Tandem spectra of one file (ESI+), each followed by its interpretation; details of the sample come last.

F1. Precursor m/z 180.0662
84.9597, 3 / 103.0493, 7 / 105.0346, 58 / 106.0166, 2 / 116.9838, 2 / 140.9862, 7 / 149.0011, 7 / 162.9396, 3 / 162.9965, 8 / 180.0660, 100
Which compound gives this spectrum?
Composition C9H10NO3+; not identified further. Confidence 0.92. RT 387 s.
Peak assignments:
- 105.0346 C7H5O+ (loss of C2H5NO2)
- 180.0660 precursor

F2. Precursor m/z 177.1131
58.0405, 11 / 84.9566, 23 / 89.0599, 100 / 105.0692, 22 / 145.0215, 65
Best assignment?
Composition C8H17O4+; not identified further. Confidence 0.97. RT 694 s.
Peak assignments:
- 89.0599 C4H9O2+ (loss of C4H8O2)
- 105.0692 C8H9+ (loss of H8O4)

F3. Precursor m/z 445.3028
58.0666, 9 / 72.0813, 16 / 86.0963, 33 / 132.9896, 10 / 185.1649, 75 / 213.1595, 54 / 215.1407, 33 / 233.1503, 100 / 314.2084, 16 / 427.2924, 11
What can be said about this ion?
Likely formula C21H40N4O6 ([M+H]+, ion C21H41N4O6+). Confidence 0.94. RT 569 s.
Peak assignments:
- 72.0813 C4H10N+
- 86.0963 C5H12N+
- 185.1649 C10H21N2O+
- 213.1595 C11H21N2O2+
- 215.1407 C10H19N2O3+
- 233.1503 C10H21N2O4+
- 314.2084 C15H28N3O4+ (loss of C6H13NO2)
- 427.2924 C21H39N4O5+ (loss of H2O)

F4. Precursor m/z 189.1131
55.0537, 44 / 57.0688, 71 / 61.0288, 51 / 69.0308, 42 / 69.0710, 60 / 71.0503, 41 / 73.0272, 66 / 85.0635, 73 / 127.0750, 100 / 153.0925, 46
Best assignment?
Composition C9H17O4+; not identified further. Confidence 0.99. RT 1027 s.
Peak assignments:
- 55.0537 C4H7+ (loss of C5H10O4)
- 57.0688 C4H9+ (loss of C5H8O4)
- 61.0288 C2H5O2+ (loss of C7H12O2)
- 69.0710 C5H9+ (loss of C4H8O4)
- 71.0503 C4H7O+ (loss of C5H10O3)
- 73.0272 C3H5O2+ (loss of C6H12O2)
- 127.0750 C7H11O2+ (loss of C2H6O2)

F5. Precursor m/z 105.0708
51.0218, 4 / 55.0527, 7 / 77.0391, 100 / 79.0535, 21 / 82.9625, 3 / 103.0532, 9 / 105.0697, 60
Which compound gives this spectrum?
Composition C8H9+; not identified further. Possibly formed in the source. Confidence 1.00. RT 800 s.
Peak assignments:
- 77.0391 C6H5+ (loss of C2H4)
- 79.0535 C6H7+ (loss of C2H2)
- 105.0697 precursor

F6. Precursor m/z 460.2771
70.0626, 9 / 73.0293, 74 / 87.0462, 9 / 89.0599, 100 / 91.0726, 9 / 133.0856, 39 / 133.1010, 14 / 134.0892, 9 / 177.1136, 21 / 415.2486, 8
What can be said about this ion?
Likely formula C19H38O11 ([M+NH4]+, ion C19H42NO11+). Likely class: Carboxylic acids and derivatives. Confidence 0.92. RT 522 s.
Ranked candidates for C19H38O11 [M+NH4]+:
- O=COCCOCCOCCOCCOCCOCCOCCOCCOCCO (in silico), p=0.21
- something else, p=0.79
Peak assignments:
- 73.0293 C3H5O2+
- 89.0599 C4H9O2+
- 133.0856 C6H13O3+
- 133.1010 C10H13+
- 177.1136 C8H17O4+

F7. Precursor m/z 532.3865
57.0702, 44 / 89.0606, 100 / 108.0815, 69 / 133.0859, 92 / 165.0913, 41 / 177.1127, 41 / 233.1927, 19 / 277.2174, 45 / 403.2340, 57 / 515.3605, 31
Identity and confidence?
Composition C28H54NO8+; not identified further. Likely class: Benzene and substituted derivatives. Confidence 1.00. RT 994 s.
Peak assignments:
- 57.0702 C4H9+
- 165.0913 C10H13O2+
- 277.2174 C18H29O2+
- 403.2340 C20H35O8+ (loss of C8H19N)
- 515.3605 C28H51O8+ (loss of NH3)

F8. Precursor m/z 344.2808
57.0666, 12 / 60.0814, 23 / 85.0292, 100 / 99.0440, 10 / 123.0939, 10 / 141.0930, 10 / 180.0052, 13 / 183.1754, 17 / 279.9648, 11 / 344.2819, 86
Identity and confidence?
Composition C19H38NO4+; not identified further. Likely class: Fatty Acyls. Confidence 1.00. RT 857 s.
Peak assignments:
- 60.0814 C3H10N+
- 85.0292 C4H5O2+
- 99.0440 C5H7O2+
- 183.1754 C12H23O+ (loss of C7H15NO3)
- 344.2819 precursor

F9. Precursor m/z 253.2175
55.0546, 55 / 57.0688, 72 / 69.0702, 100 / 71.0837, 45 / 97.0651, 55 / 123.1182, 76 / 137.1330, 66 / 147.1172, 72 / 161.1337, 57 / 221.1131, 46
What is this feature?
Composition C16H29O2+; not identified further. Confidence 0.98. RT 860 s.
Peak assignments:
- 55.0546 C4H7+ (loss of C12H22O2)
- 57.0688 C4H9+ (loss of C12H20O2)
- 69.0702 C5H9+ (loss of C11H20O2)
- 97.0651 C6H9O+ (loss of C10H20O)
- 123.1182 C9H15+ (loss of C7H14O2)
- 137.1330 C10H17+ (loss of C6H12O2)

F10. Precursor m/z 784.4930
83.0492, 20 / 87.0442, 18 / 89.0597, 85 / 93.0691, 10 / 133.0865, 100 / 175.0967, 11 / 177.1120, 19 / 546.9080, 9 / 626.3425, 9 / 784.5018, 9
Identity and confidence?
HO-PEG17-OH, OCCOCCOCCOCCOCCOCCOCCOCCOCCOCCOCCOCCOCCOCCOCCOCCOCCO; C34H70O18, [M+NH4]+. No standard was run. Confidence 1.00. RT 616 s.
Ranked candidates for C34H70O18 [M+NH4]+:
- HO-PEG17-OH, OCCOCCOCCOCCOCCOCCOCCOCCOCCOCCOCCOCCOCCOCCOCCOCCOCCO, p=1.00
- something else, p=0.00
Peak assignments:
- 83.0492 C5H7O+
- 87.0442 C4H7O2+
- 89.0597 C4H9O2+ (*CCOCCO)
- 93.0691 C7H9+
- 133.0865 C6H13O3+ (*CCOCCOCCO)
- 175.0967 C8H15O4+
- 177.1120 C8H17O4+ (*CCOCCOCCOCCO)

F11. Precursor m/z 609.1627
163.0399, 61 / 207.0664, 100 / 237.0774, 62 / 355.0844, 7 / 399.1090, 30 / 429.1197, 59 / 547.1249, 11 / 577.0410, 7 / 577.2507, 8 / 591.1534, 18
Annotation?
Likely formula C31H28O13 ([M+H]+, ion C31H29O13+). Confidence 0.93. RT 931 s.
Peak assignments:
- 163.0399 C9H7O3+
- 207.0664 C11H11O4+
- 237.0774 C12H13O5+
- 399.1090 C21H19O8+
- 429.1197 C22H21O9+ (loss of C9H8O4)
- 547.1249 C29H23O11+ (loss of C2H6O2)
- 591.1534 C31H27O12+ (loss of H2O)

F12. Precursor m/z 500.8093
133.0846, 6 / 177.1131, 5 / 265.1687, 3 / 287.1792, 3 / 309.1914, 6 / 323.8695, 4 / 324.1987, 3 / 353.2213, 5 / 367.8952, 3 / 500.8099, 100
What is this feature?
Unknown. RT 774 s.

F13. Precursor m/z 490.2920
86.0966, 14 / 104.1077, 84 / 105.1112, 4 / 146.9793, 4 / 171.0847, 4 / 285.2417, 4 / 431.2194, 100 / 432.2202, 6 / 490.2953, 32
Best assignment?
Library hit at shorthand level: LPC 14:0 | C22H46NO7P | [M+Na]+. Compound class: lysophosphatidylcholine. RT 1001 s.
Peak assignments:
- 86.0966 C5H12N+
- 104.1077 C5H14NO+
- 285.2417 C17H33O3+
- 431.2194 C19H37NaO7P+ (loss of C3H9N)
- 490.2953 precursor

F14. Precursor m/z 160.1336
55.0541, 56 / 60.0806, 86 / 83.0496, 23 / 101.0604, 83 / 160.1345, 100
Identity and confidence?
Composition C8H18NO2+; not identified further. Confidence 1.00. RT 99 s.
Peak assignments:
- 55.0541 C4H7+ (loss of C4H11NO2)
- 60.0806 C3H10N+ (loss of C5H8O2)
- 83.0496 C5H7O+ (loss of C3H11NO)
- 101.0604 C5H9O2+ (loss of C3H9N)
- 160.1345 precursor

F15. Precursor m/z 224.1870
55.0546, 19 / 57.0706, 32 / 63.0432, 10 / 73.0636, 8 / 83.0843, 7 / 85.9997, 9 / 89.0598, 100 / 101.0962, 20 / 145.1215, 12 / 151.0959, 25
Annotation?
Triethylene glycol monobutyl ether, CCCCOCCOCCOCCO; C10H22O4, [M+NH4]+. No standard was run. Likely class: Organooxygen compounds. Confidence 0.94. RT 630 s.
Ranked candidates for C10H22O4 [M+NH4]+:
- Triethylene glycol monobutyl ether, CCCCOCCOCCOCCO, p=0.94
- something else, p=0.06
Peak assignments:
- 55.0546 C4H7+ (loss of C6H19NO4)
- 57.0706 C4H9+ (*CCCC)
- 63.0432 C2H7O2+ (loss of C8H19NO2)
- 73.0636 C4H9O+ (*OCCCC)
- 89.0598 C4H9O2+ (*CCOCCO)
- 101.0962 C6H13O+ (*CCOCCCC)
- 145.1215 C8H17O2+ (*CCOCCOCCCC)
- 151.0959 C6H15O4+ (*OCCOCCOCCO)

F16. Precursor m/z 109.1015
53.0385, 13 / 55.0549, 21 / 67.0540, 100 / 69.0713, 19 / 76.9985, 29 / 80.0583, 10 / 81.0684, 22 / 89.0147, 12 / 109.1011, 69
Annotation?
Composition C8H13+; not identified further. Confidence 0.99. RT 568 s.
Peak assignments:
- 53.0385 C4H5+ (loss of C4H8)
- 55.0549 C4H7+ (loss of C4H6)
- 67.0540 C5H7+ (loss of C3H6)
- 109.1011 precursor

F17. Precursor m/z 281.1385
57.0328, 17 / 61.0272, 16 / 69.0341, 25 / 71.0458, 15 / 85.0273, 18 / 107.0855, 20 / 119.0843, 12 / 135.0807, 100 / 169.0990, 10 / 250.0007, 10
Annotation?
Composition C15H21O5+; not identified further. Confidence 1.00. RT 865 s.
Ranked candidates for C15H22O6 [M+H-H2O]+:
- Cc1ccc(C2OC(CO)C(O)C(C(O)CO)O2)cc1C, p=0.27
- Cc1ccc(C2OCC(O)C(C(O)C(O)CO)O2)cc1C, p=0.09
- Cc1ccc(C2OCC(O)C(C(O)C(O)CO)O2)c(C)c1, p=0.07
- something else, p=0.57
Peak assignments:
- 57.0328 C3H5O+
- 61.0272 C2H5O2+
- 69.0341 C4H5O+
- 85.0273 C4H5O2+ (loss of C11H16O3)
- 107.0855 C8H11+ (loss of C7H10O5)
- 135.0807 C9H11O+ (loss of C6H10O4)

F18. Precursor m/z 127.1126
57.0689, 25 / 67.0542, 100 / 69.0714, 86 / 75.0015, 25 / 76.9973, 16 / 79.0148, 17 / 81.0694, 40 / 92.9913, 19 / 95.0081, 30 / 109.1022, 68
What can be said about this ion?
Composition C8H15O+; not identified further. This ion alone may not settle the call. Confidence 0.92. RT 569 s.
Peak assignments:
- 57.0689 C4H9+ (loss of C4H6O)
- 67.0542 C5H7+ (loss of C3H8O)
- 81.0694 C6H9+ (loss of C2H6O)
- 109.1022 C8H13+ (loss of H2O)

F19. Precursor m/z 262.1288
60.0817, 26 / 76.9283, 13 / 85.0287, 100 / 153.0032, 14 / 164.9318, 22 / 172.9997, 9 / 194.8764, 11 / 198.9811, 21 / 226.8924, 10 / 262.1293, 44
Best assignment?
CAR 4:1;O2, C11H19NO6, [M+H]+; acylcarnitine by its class-specific fragments. RT 147 s.
Peak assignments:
- 60.0817 C3H10N+
- 85.0287 C4H5O2+ (loss of C7H15NO4)
- 262.1293 precursor

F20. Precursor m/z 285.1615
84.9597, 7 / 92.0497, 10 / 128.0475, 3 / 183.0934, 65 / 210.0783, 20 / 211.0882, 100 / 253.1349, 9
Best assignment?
Likely formula C17H20N2O2 ([M+H]+, ion C17H21N2O2+). Confidence 0.95. RT 875 s.
Peak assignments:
- 92.0497 C6H6N+ (loss of C11H15NO2)
- 211.0882 C13H11N2O+ (loss of C4H10O)
- 253.1349 C16H17N2O+ (loss of CH4O)

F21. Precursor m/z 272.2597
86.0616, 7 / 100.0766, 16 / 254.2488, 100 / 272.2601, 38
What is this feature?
Likely formula C16H33NO2 ([M+H]+, ion C16H34NO2+). Confidence 0.81. RT 827 s.
Ranked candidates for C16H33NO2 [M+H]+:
- CCCCCCCCCCCCN1CCOC(O)C1 (in silico), p=0.11
- something else, p=0.89
Peak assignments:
- 100.0766 C5H10NO+ (loss of C11H24O)
- 254.2488 C16H32NO+ (loss of H2O)
- 272.2601 precursor

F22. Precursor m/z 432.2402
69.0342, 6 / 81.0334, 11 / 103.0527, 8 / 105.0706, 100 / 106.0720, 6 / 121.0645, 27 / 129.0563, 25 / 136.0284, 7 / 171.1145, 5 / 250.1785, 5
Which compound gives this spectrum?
Composition C24H34NO6+; not identified further. Confidence 1.00. RT 799 s.
Peak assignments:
- 69.0342 C4H5O+
- 81.0334 C5H5O+
- 105.0706 C8H9+
- 121.0645 C8H9O+
- 250.1785 C15H24NO2+ (loss of C9H10O4)

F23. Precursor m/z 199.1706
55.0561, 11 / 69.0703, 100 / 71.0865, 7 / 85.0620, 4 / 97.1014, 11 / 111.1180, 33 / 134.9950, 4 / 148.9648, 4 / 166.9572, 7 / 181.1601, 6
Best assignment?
Composition C12H23O2+; not identified further. Confidence 1.00. RT 982 s.
Ranked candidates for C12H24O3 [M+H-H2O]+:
- CC(C)C(=O)OCC(C)(C)C(O)C(C)C, p=0.16
- something else, p=0.84
Peak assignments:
- 69.0703 C5H9+ (loss of C7H14O2)
- 71.0865 C5H11+ (loss of C7H12O2)
- 97.1014 C7H13+ (loss of C5H10O2)
- 111.1180 C8H15+ (loss of C4H8O2)
- 181.1601 C12H21O+ (loss of H2O)

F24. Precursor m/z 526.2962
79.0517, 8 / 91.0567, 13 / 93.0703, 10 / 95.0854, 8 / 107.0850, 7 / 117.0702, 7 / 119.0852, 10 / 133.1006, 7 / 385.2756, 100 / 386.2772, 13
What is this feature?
LPE 22:6, C27H44NO7P, [M+H]+; lysophosphatidylethanolamine by its class-specific fragments. The chain is known only by its carbons and double bonds. RT 1020 s.
Peak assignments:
- 93.0703 C7H9+
- 95.0854 C7H11+
- 107.0850 C8H11+
- 117.0702 C9H9+
- 119.0852 C9H11+
- 133.1006 C10H13+
- 385.2756 C25H37O3+ (loss of C2H8NO4P)

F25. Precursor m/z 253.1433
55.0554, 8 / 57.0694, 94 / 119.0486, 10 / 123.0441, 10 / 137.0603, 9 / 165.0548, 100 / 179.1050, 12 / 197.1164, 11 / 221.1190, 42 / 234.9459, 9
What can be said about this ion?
Likely formula C14H20O4 ([M+H]+, ion C14H21O4+). Confidence 0.93. RT 902 s.
Peak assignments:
- 55.0554 C4H7+ (loss of C10H14O4)
- 57.0694 C4H9+ (loss of C10H12O4)
- 119.0486 C8H7O+ (loss of C6H14O3)
- 123.0441 C7H7O2+ (loss of C7H14O2)
- 137.0603 C8H9O2+ (loss of C6H12O2)
- 165.0548 C9H9O3+ (loss of C5H12O)
- 197.1164 C11H17O3+ (loss of C3H4O)
- 221.1190 C13H17O3+ (loss of CH4O)

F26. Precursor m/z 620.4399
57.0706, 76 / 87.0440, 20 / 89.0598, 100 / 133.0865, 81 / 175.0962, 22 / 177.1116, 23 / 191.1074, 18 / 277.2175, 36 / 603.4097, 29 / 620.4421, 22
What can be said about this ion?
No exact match. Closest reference: Nonoxynol-9, CCCCCCCCCc1ccc(OCCOCCOCCOCCOCCOCCOCCOCCOCCO)cc1 ([M+NH4]+ 634.4525), shifted by -14.0157 (-CH2). That gives C32H58O10 ([M+NH4]+). The formula is firmer than the structure. RT 997 s.
Peak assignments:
- 57.0706 C4H9+
- 87.0440 C4H7O2+
- 89.0598 C4H9O2+
- 133.0865 C6H13O3+
- 175.0962 C8H15O4+
- 177.1116 C8H17O4+
- 191.1074 C12H15O2+
- 277.2175 C18H29O2+
- 603.4097 C32H59O10+ (loss of NH3)
- 620.4421 precursor

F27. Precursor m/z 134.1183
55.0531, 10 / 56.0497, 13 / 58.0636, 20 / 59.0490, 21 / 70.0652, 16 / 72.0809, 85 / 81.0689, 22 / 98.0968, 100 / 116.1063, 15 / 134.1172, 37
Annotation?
Composition C6H16NO2+; not identified further. Confidence 1.00. RT 86 s.
Peak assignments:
- 55.0531 C4H7+ (loss of C2H9NO2)
- 56.0497 C3H6N+ (loss of C3H10O2)
- 59.0490 C3H7O+ (loss of C3H9NO)
- 70.0652 C4H8N+ (loss of C2H8O2)
- 72.0809 C4H10N+ (loss of C2H6O2)
- 81.0689 C6H9+ (loss of 2 H2O + NH3)
- 98.0968 C6H12N+ (loss of 2 H2O)
- 116.1063 C6H14NO+ (loss of H2O)
- 134.1172 precursor

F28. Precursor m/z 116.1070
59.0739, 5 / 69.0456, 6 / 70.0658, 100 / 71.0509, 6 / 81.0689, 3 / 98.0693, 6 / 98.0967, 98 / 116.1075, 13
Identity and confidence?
Composition C6H14NO+; not identified further. Confidence 1.00. RT 89 s.
Peak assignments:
- 70.0658 C4H8N+ (loss of C2H6O)
- 98.0967 C6H12N+ (loss of H2O)
- 116.1075 precursor

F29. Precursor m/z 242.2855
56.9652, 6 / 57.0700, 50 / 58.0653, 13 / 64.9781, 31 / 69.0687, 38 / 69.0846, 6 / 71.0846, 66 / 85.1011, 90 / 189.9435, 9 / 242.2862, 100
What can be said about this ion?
Composition C16H36N+; not identified further. Likely class: Organonitrogen compounds. Confidence 1.00. RT 957 s.
Peak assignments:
- 57.0700 C4H9+ (loss of C12H27N)
- 58.0653 C3H8N+ (loss of C13H28)
- 69.0687 C5H9+ (loss of C11H27N)
- 71.0846 C5H11+ (loss of C11H25N)
- 85.1011 C6H13+ (loss of C10H23N)
- 242.2862 precursor

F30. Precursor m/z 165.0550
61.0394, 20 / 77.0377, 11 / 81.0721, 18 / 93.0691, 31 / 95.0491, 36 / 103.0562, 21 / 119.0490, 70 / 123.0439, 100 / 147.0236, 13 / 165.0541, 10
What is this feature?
Composition C9H9O3+; not identified further. Confidence 1.00. RT 170 s.
Peak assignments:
- 77.0377 C6H5+ (loss of C3H4O3)
- 93.0691 C7H9+ (loss of C2O3)
- 95.0491 C6H7O+ (loss of C3H2O2)
- 119.0490 C8H7O+ (loss of CH2O2)
- 123.0439 C7H7O2+ (loss of C2H2O)
- 165.0541 precursor

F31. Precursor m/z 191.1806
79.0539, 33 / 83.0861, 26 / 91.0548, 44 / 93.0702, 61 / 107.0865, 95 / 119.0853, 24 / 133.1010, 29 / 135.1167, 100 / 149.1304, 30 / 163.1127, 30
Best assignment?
Composition C14H23+; not identified further. Confidence 1.00. RT 882 s.
Peak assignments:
- 79.0539 C6H7+ (loss of C8H16)
- 83.0861 C6H11+ (loss of C8H12)
- 91.0548 C7H7+ (loss of C7H16)
- 93.0702 C7H9+ (loss of C7H14)
- 107.0865 C8H11+ (loss of C6H12)
- 119.0853 C9H11+ (loss of C5H12)
- 133.1010 C10H13+ (loss of C4H10)
- 135.1167 C10H15+ (loss of C4H8)

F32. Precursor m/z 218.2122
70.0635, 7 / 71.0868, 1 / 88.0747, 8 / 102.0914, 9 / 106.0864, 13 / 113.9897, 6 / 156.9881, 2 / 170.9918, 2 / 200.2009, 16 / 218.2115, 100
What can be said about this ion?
Composition C12H28NO2+; not identified further. Confidence 1.00. RT 586 s.
Peak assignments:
- 71.0868 C5H11+ (loss of C7H17NO2)
- 200.2009 C12H26NO+ (loss of H2O)
- 218.2115 precursor

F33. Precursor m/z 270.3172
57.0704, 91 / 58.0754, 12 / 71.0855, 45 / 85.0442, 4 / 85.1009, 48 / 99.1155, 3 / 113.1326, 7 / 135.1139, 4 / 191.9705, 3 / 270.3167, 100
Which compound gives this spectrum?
Composition C18H40N+; not identified further. Likely class: Organonitrogen compounds. Confidence 1.00. RT 992 s.
Peak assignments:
- 57.0704 C4H9+
- 71.0855 C5H11+ (loss of C13H29N)
- 85.1009 C6H13+ (loss of C12H27N)
- 113.1326 C8H17+ (loss of C10H23N)
- 270.3167 precursor

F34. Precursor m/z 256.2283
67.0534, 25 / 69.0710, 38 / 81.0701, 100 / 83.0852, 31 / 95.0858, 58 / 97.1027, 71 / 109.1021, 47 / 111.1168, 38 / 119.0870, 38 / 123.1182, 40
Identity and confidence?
Composition C15H30NO2+; not identified further. Confidence 1.00. RT 888 s.
Peak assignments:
- 67.0534 C5H7+ (loss of C10H23NO2)
- 69.0710 C5H9+ (loss of C10H21NO2)
- 81.0701 C6H9+ (loss of C9H21NO2)
- 83.0852 C6H11+ (loss of C9H19NO2)
- 95.0858 C7H11+ (loss of C8H19NO2)
- 109.1021 C8H13+ (loss of C7H17NO2)
- 111.1168 C8H15+ (loss of C7H15NO2)
- 123.1182 C9H15+ (loss of C6H15NO2)

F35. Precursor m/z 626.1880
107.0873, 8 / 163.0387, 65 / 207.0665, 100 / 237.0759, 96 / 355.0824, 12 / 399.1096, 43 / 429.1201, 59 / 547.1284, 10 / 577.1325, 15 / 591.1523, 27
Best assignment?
Likely formula C31H28O13 ([M+NH4]+, ion C31H32NO13+). Confidence 0.91. RT 930 s.
Ranked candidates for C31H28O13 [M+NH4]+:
- COC(=O)c1ccc(C(=O)OCCOC(=O)c2ccc(C(=O)OCCOC(=O)c3ccc(C(=O)OCCO)cc3)cc2)cc1 (in silico), p=0.15
- something else, p=0.85
Peak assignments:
- 163.0387 C9H7O3+
- 207.0665 C11H11O4+
- 237.0759 C12H13O5+
- 355.0824 C19H15O7+
- 399.1096 C21H19O8+
- 429.1201 C22H21O9+ (loss of C9H11NO4)
- 577.1325 C30H25O12+ (loss of CH7NO)
- 591.1523 C31H27O12+ (loss of H2O + NH3)

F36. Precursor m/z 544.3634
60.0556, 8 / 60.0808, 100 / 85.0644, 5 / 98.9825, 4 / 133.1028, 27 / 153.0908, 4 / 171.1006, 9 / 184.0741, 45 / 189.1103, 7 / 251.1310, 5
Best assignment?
Unknown. RT 1025 s.

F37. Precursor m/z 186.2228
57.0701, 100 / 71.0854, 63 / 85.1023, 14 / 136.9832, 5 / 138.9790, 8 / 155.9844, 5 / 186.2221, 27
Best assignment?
Composition C12H28N+; not identified further. Likely class: Organonitrogen compounds. Confidence 1.00. RT 842 s.
Peak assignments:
- 57.0701 C4H9+ (loss of C8H19N)
- 71.0854 C5H11+ (loss of C7H17N)
- 85.1023 C6H13+ (loss of C6H15N)
- 186.2221 precursor

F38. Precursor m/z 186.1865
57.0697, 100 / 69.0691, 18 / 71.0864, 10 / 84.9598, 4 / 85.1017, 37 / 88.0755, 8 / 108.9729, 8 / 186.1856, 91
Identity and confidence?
Composition C11H24NO+; not identified further. Confidence 1.00. RT 931 s.
Peak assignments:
- 57.0697 C4H9+ (loss of C7H15NO)
- 69.0691 C5H9+ (loss of C6H15NO)
- 71.0864 C5H11+ (loss of C6H13NO)
- 85.1017 C6H13+ (loss of C5H11NO)
- 88.0755 C4H10NO+ (loss of C7H14)
- 186.1856 precursor

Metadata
Species: Mus musculus
Instrument: 6545 Q-TOF LC/MS
Preparation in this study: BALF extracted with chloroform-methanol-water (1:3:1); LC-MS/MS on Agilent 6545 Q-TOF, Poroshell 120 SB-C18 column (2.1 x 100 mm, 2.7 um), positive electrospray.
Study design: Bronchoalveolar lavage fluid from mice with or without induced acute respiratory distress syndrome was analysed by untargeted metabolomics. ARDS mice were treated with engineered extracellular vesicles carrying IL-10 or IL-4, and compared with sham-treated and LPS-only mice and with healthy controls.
Run details: material: bronchoalveolar lavage fluid; treatment: LPS, no vesicle treatment; latitude and longitude as deposited: 40.00 N, 83.02 W; extract: chloroform-methanol-water (1:3:1); health: ARDS (acute respiratory distress syndrome)
Title: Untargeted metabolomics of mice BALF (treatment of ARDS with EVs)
